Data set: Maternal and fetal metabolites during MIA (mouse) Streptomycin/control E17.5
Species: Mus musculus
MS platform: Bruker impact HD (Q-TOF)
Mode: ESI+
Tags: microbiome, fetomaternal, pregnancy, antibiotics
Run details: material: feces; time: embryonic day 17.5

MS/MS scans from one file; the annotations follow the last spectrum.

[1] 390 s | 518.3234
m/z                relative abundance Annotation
518.3224           999                C26H49NO7P+ precursor
184.0728           478                C5H15NO4P+
104.1065           137                C5H14NO+
125.0014           54
86.0982            46
507.4973           33
500.3109           31                 C26H47NO6P+ (loss of H2O)
185.0776           27
515.3358           22
516.3698           14
[2] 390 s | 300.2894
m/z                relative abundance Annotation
282.2774           999                C18H36NO+ (loss of H2O)
300.2900           927                C18H38NO2+ precursor
95.0861            287                C7H11+
107.0870           227
106.0860           187                C4H12NO2+
280.2645           175
243.2339           151
97.9898            123
283.2836           119
271.1162           115
[3] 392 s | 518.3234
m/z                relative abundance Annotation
518.3235           999                C26H49NO7P+ precursor
184.0733           870                C5H15NO4P+
104.1070           269                C5H14NO+
185.0750           81
124.9996           72                 C2H6O4P+
86.0962            40                 C5H12N+
500.3089           36
335.2512           34
258.1074           28
105.1084           25
[4] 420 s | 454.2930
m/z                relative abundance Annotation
313.2733           999                C19H37O3+
439.3569           386
421.3461           220
314.2765           157
135.1164           152                C10H15+
263.2007           135
95.0860            115                C7H11+
219.1734           113                C15H23O+
454.2919           102                C21H45NO7P+ precursor
193.1580           99                 C13H21O+
[5] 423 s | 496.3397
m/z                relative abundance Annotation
184.0723           999                C5H15NO4P+
496.3395           459                C24H51NO7P+ precursor
313.2683           98
185.0775           82
125.0018           47
493.2579           39
106.0493           36
494.3163           28
314.2816           24
[6] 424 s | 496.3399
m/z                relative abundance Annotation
184.0730           999                C5H15NO4P+
496.3390           726                C24H51NO7P+ precursor
313.2732           90                 C19H37O3+
124.9996           61                 C2H6O4P+
185.0753           41
314.2746           27
494.3224           27
[7] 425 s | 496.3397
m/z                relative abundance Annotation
184.0724           999                C5H15NO4P+
496.3397           707                C24H51NO7P+ precursor
313.2734           126                C19H37O3+
125.0003           65                 C2H6O4P+
185.0756           55
106.0497           32
393.2411           30
480.2736           29
494.3205           26
[8] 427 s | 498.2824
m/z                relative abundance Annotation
184.0726           999                C5H15NO4P+
496.3405           611
313.2727           541                C19H37O3+
498.2820           255                C22H45NO9P+ precursor
393.2394           153                C19H38O6P+
106.0492           125                C3H8NO3+
314.2766           111
480.2711           105                C22H43NO8P+ (loss of H2O)
88.0391            92                 C3H6NO2+
185.0749           60
[9] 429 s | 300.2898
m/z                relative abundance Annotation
300.2903           999                C18H38NO2+ precursor
270.2774           237                C17H36NO+ (loss of CH2O)
282.2794           128                C18H36NO+ (loss of H2O)
283.2828           89
254.2861           69
240.2692           58                 C16H34N+ (loss of C2H4O2)
83.0848            52                 C6H11+
264.2652           42
123.1166           38                 C9H15+
109.0985           32
[10] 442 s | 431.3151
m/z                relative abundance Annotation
431.3143           999                C27H43O4+ precursor
271.2061           619                C19H27O+
253.1940           444                C19H25+
413.3060           390                C27H41O3+ (loss of H2O)
157.1012           132                C12H13+
414.3076           113
159.1171           93                 C12H15+
272.2096           74
147.1160           57                 C11H15+
121.1003           54                 C9H13+
[11] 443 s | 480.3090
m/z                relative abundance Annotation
339.2890           999                C21H39O3+
480.3086           865                C23H47NO7P+ precursor
462.2996           215
340.2898           142
308.2914           111
463.3044           61
419.2579           46
309.2951           42
216.0595           35
95.0841            34
[12] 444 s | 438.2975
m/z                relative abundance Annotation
438.2972           999                C21H45NO6P+ precursor
266.2831           414                C18H36N+
284.2941           94                 C18H38NO+
267.2862           90
140.0678           50
364.2628           49
420.2865           49                 C21H43NO5P+ (loss of H2O)
155.0120           34
285.2964           32
142.0260           24                 C2H9NO4P+

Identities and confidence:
1 (518.3234): Lipid: LPC 18:3 (C26H48NO7P, [M+H]+).
2 (300.2894): The ion is C18H38NO2+.
Structure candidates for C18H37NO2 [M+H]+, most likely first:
- 3-dehydro-sphinganine, CCCCCCCCCCCCCCCC(=O)C(N)CO, p=10%
- none of these, p=90%
3 (518.3234): [M+H]+ of LPC 18:3, C26H48NO7P (rule-based lipid annotation).
4 (454.2930): lysophosphatidylethanolamine; LPE 16:0; C21H44NO7P; [M+H]+. Branching and the place of the chain on the backbone are not determined.
5 (496.3397): The ion is C24H51NO7P+.
6 (496.3399): The ion is C24H51NO7P+. Class: Glycerophospholipids. Confidence 0.99.
7 (496.3397): The ion is C24H51NO7P+.
8 (498.2824): [M+H]+ of LPS 16:0, C22H44NO9P.
9 (300.2898): Ion C18H38NO2+, likely [M+H]+ of C18H37NO2; structure open.
10 (431.3151): Ion C27H43O4+, likely [M+H]+ of C27H42O4; structure open.
11 (480.3090): Fragments are those of a lysophosphatidylethanolamine. Mass fits LPE 18:1, C23H46NO7P, as [M+H]+.
12 (438.2975): Tentative: LPE O-16:1 (C21H44NO6P, [M+H]+).
